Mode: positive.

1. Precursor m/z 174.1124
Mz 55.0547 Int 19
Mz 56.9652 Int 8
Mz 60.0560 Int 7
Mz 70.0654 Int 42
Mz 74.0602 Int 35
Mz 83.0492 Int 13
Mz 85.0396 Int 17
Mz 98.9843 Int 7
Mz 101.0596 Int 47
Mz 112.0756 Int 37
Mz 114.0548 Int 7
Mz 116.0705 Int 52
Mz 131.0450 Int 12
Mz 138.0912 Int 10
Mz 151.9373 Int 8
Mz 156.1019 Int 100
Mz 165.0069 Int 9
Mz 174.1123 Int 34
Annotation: The ion is C8H16NO3+. (p = 0.99). Observed at 0.3 min.

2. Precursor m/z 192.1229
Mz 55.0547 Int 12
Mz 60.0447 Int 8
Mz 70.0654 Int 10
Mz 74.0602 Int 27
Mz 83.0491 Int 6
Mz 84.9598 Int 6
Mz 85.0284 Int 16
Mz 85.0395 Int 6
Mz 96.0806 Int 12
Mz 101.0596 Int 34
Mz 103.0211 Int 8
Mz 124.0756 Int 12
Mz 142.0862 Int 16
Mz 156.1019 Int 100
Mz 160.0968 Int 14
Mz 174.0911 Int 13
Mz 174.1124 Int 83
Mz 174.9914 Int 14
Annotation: C8H18NO4+; most likely C8H17NO4 as [M+H]+. No structure assigned. (p = 0.88). Observed at 0.3 min.

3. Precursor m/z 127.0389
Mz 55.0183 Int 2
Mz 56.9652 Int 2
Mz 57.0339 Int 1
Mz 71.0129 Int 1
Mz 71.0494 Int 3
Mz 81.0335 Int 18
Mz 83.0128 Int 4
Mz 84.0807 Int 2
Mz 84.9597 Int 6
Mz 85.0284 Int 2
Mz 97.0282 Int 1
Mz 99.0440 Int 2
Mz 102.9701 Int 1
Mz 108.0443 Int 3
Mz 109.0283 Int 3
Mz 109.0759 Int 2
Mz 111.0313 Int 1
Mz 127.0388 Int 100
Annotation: The ion is C6H7O3+. Likely class: Pyrans. (p = 1.00). Observed at 0.4 min.

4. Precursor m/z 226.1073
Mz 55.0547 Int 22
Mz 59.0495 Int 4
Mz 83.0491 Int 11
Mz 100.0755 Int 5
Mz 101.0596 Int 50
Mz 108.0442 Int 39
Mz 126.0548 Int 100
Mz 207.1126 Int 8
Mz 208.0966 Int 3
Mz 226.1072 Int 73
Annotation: C11H16NO4+; most likely C11H15NO4 as [M+H]+. No structure assigned. (p = 0.77). Observed at 0.4 min.
Ranked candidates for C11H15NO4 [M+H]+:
  0.24 5-(3-hydroxy-2-methyl-4-oxo-1-pyridinyl)pentanoic acid, Cc1c(O)c(=O)ccn1CCCCC(=O)O
  0.76 other

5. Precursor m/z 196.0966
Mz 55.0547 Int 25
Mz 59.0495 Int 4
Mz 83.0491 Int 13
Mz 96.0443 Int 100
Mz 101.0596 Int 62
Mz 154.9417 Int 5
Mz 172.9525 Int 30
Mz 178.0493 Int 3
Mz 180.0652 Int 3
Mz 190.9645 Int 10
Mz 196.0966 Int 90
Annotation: The ion is C10H14NO3+. (p = 0.99). Observed at 0.4 min.
Ranked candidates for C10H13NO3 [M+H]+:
  0.14 5-(4-oxo-1-pyridinyl)pentanoic acid, O=C(O)CCCCn1ccc(=O)cc1
  0.03 O=C([O-])CCCC[n+]1cccc(O)c1 (in silico)
  0.83 other

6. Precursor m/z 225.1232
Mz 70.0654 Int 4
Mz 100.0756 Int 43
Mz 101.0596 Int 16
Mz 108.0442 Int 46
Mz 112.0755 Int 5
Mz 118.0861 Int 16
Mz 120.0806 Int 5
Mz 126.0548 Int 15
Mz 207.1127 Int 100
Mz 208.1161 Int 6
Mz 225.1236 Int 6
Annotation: C11H17N2O3+; most likely C11H16N2O3 as [M+H]+. No structure assigned. (p = 0.86). Observed at 0.4 min.

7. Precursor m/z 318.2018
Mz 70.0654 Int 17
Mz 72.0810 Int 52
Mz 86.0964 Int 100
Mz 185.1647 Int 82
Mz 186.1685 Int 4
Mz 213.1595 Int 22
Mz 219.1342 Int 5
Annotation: C14H28N3O5+; most likely C14H27N3O5 as [M+H]+. No structure assigned. Likely class: Polypeptides. (p = 0.99). Observed at 0.5 min.
Ranked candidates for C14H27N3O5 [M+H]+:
  0.13 Val-Ile-Ser, CCC(C)C(NC(=O)C(N)C(C)C)C(=O)NC(CO)C(=O)O
  0.06 Val-Leu-Ser, CC(C)CC(NC(=O)C(N)C(C)C)C(=O)NC(CO)C(=O)O
  0.06 Ile-Val-Ser, CCC(C)C(N)C(=O)NC(C(=O)NC(CO)C(=O)O)C(C)C
  0.03 Leu-Val-Ser, CC(C)CC(N)C(=O)NC(C(=O)NC(CO)C(=O)O)C(C)C
  0.72 other

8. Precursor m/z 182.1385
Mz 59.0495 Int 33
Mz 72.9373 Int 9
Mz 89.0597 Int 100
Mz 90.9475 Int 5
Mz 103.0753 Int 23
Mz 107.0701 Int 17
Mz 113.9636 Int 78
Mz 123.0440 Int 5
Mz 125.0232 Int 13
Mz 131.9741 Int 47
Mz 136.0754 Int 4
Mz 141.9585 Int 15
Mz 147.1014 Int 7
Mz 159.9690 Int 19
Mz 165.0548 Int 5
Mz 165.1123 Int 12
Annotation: C7H20NO4+; most likely C7H16O4 as [M+NH4]+. No structure assigned. Likely class: Organooxygen compounds. (p = 0.99). Observed at 0.5 min.
Ranked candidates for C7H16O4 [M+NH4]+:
  0.28 Triethylene glycol monomethyl ether, COCCOCCOCCO
  0.13 1-[2-(2-hydroxyethoxy)ethoxy]propan-2-ol, CC(O)COCCOCCO
  0.07 3-[2-(2-hydroxyethoxy)ethoxy]propan-1-ol, OCCCOCCOCCO
  0.03 2-[2-(2-hydroxyethoxy)ethoxy]propan-1-ol, CC(CO)OCCOCCO (in silico)
  0.49 other

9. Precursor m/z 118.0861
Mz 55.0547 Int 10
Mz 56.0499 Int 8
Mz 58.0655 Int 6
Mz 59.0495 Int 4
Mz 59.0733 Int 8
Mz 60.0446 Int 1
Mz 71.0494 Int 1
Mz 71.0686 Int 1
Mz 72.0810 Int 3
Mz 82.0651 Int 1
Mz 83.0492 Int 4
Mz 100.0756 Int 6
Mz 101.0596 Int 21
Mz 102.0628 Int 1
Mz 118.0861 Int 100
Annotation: Tentative: 5-aminopentanoate (C5H11NO2, [M+H]+), NCCCCC(=O)O, or a close isomer. Ambiguous: 3-Amino-2,2-dimethylpropanoic acid (CC(C)(CN)C(=O)O) fits too. (Organic acids and derivatives / Carboxylic acids and derivatives). Observed at 0.6 min.

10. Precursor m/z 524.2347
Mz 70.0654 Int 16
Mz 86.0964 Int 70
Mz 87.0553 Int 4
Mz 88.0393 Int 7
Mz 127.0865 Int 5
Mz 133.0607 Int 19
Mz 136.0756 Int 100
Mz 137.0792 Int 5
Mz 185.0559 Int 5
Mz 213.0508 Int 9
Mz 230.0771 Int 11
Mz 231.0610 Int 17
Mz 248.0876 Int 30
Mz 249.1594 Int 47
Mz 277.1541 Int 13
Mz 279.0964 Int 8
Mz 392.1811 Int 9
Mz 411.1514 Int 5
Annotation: C23H34N5O9+; most likely C23H33N5O9 as [M+H]+. No structure assigned. Likely class: Polypeptides. (p = 0.98). Observed at 0.6 min.

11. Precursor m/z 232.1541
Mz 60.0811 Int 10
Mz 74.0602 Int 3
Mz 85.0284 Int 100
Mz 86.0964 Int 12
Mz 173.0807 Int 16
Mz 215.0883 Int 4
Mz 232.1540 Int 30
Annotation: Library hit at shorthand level: CAR 4:0 | C11H22NO4 | [M]+. Class: acylcarnitine. Observed at 0.6 min.

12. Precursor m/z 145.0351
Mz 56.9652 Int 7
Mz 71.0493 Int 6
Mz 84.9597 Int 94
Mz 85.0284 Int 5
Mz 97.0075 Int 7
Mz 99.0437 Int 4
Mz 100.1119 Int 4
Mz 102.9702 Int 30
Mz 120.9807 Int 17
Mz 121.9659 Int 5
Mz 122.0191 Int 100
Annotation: Unknown. Observed at 0.6 min.

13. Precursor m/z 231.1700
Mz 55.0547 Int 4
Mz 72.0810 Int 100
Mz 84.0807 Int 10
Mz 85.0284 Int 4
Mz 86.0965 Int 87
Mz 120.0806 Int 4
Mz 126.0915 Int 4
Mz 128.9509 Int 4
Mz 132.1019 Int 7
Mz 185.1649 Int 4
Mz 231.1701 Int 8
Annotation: Tentative: ValylIsoleucine (C11H22N2O3, [M+H]+), CCC(C)C(NC(=O)C(N)C(C)C)C(=O)O, or a close isomer. Belongs to Carboxylic acids and derivatives. Observed at 0.7 min.

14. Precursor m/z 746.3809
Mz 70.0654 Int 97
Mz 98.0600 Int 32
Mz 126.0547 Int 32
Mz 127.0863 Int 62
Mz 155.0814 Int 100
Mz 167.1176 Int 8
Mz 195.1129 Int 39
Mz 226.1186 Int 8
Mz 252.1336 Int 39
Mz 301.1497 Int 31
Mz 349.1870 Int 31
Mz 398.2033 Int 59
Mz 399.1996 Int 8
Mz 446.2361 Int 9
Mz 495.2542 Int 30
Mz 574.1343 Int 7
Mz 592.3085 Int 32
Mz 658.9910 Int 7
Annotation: C34H52N9O10+; most likely C34H51N9O10 as [M+H]+. No structure assigned. (p = 0.95). Observed at 0.7 min.

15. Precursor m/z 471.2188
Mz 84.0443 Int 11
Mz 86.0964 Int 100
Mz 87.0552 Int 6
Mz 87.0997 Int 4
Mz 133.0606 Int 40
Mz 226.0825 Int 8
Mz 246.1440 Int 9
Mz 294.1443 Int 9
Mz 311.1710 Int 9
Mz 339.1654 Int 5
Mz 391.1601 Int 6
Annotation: C19H31N6O8+; most likely C19H30N6O8 as [M+H]+. No structure assigned. Likely class: Polypeptides. (p = 0.99). Observed at 0.8 min.
Ranked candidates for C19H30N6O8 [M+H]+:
  0.20 CC(C)CC(NC(=O)C(CC(N)=O)NC(=O)C1CCC(=O)N1)C(=O)NC(CC(N)=O)C(=O)O (in silico)
  0.80 other

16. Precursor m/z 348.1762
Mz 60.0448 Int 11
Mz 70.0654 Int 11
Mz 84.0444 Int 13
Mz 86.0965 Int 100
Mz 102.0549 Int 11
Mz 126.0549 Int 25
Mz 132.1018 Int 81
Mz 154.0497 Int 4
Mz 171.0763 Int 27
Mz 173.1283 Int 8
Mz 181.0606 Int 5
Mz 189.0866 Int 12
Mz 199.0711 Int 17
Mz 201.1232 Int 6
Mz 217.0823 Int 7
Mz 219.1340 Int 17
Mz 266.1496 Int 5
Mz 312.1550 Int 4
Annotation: C14H26N3O7+; most likely C14H25N3O7 as [M+H]+. No structure assigned. Likely class: Polypeptides. (p = 1.00). Observed at 0.8 min.
Ranked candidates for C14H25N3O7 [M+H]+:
  0.10 Glu-Ser-Leu, CC(C)CC(NC(=O)C(CO)NC(=O)C(N)CCC(=O)O)C(=O)O
  0.04 Glu-Ser-Ile, CCC(C)C(NC(=O)C(CO)NC(=O)C(N)CCC(=O)O)C(=O)O
  0.86 other

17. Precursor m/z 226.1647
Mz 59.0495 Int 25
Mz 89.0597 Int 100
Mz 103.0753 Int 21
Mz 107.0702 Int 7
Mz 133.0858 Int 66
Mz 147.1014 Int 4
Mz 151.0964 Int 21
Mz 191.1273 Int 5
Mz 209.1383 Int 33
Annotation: C9H24NO5+; most likely C9H20O5 as [M+NH4]+. No structure assigned. Likely class: Organooxygen compounds. (p = 1.00). Observed at 0.8 min.
Ranked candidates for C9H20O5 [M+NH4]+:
  0.45 COCCOCCOCCOCCO
  0.05 3-[2-[2-(2-hydroxyethoxy)ethoxy]ethoxy]propan-1-ol, OCCCOCCOCCOCCO (in silico)
  0.03 1-[2-[2-(2-hydroxyethoxy)ethoxy]ethoxy]propan-2-ol, CC(O)COCCOCCOCCO (in silico)
  0.47 other

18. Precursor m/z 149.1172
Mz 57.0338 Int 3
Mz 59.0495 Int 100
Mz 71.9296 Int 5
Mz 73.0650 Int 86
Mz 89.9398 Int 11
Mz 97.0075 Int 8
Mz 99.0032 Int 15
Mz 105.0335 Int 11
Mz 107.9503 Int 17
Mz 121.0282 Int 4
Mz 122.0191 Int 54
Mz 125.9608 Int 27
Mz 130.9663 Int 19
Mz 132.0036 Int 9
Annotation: C7H17O3+; most likely C7H16O3 as [M+H]+. No structure assigned. Likely class: Organooxygen compounds. (p = 0.94). Observed at 1.3 min.

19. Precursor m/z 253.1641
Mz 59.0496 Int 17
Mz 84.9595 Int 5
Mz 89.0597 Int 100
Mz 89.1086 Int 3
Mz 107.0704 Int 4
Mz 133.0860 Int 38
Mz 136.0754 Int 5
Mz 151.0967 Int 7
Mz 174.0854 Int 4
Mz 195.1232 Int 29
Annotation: C11H25O6+; most likely C11H24O6 as [M+H]+. No structure assigned. Likely class: Organooxygen compounds. (p = 0.99). Observed at 1.4 min.
Ranked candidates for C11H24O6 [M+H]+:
  0.11 CC(CO)OCCOCCOCCOCCO (in silico)
  0.89 other

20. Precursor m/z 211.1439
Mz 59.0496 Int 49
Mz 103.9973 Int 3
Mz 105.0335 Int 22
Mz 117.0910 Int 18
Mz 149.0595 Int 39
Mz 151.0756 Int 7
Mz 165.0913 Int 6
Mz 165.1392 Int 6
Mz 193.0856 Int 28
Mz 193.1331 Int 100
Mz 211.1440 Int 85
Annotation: C11H19N2O2+; most likely C11H18N2O2 as [M+H]+. No structure assigned. (p = 0.92). Observed at 1.9 min.
Ranked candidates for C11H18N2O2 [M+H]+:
  0.38 8-(1H-imidazol-5-yl)octanoic acid, O=C(O)CCCCCCCc1cnc[nH]1
  0.62 other

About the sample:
Source: Homo sapiens
MS platform: Q Exactive
Study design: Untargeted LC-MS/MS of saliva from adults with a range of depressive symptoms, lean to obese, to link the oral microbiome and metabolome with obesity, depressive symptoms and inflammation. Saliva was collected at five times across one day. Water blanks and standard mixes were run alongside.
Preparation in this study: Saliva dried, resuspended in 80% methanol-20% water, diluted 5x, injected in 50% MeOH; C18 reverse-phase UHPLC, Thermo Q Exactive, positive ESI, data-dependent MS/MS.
Material: saliva
Extract: 80% methanol
Time: 16:00 h
Data set: SEED - Saliva Dataset
Keywords: saliva, human, SEED
MassIVE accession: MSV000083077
